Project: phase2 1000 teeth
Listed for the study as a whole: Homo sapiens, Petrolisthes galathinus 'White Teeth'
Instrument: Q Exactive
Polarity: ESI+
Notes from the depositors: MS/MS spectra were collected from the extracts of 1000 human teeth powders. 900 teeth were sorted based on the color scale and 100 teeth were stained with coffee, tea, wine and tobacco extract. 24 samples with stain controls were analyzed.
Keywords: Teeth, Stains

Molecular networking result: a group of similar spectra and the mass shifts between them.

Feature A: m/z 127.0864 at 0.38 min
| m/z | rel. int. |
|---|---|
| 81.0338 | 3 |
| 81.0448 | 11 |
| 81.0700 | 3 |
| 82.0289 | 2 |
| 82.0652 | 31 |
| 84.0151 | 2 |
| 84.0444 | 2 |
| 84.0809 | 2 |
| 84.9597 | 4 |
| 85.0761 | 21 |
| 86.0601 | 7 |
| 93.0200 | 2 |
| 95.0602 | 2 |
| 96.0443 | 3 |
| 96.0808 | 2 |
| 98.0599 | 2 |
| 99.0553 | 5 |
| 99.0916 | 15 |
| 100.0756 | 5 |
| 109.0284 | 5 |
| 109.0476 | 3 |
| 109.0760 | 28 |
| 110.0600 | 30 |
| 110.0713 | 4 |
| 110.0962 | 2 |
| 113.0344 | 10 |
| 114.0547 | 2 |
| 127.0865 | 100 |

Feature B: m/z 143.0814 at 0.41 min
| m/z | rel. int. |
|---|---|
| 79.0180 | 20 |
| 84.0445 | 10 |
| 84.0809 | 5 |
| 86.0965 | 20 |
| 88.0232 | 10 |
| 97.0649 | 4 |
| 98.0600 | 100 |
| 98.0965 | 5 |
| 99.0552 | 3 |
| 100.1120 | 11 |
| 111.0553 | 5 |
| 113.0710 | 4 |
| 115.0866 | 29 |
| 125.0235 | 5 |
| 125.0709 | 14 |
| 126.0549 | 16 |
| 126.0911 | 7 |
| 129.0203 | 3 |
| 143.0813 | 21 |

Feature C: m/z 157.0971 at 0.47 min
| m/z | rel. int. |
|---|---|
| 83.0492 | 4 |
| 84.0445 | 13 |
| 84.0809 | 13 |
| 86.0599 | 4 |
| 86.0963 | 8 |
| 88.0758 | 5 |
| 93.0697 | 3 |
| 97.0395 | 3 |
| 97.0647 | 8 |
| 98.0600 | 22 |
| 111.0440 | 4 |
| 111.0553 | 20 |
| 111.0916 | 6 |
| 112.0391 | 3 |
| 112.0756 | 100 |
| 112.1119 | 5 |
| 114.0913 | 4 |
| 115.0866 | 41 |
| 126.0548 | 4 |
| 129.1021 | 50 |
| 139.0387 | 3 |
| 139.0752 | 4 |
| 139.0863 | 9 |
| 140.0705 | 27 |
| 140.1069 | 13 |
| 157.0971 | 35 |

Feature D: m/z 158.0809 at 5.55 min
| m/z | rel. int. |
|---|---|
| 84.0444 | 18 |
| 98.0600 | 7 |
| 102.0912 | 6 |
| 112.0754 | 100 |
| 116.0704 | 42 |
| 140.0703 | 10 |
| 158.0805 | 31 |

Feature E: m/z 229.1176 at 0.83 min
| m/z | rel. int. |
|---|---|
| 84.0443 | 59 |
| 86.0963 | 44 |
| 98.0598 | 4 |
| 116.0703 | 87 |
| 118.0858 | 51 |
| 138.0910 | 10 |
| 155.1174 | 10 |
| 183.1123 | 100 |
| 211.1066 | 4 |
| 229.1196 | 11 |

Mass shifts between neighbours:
E - D: 71.0367 (+C3H5NO)
D - C: 0.9837 (+O -HN)
C - B: 14.0157 (+CH2)
C - A: 30.0108 (+CH2O)

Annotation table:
E: Formula C10H16N2O4, ion [M+H]+. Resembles Pyroglutamylvaline (CC(C)C(NC(=O)C1CCC(=O)N1)C(=O)O) but not peak for peak; possibly an isomer.
D: Likely formula C7H11NO3 ([M+H]+, ion C7H12NO3+).
C: The ion is C7H13N2O2+.
B: The ion is C6H11N2O2+.
A: The ion is C6H11N2O+.
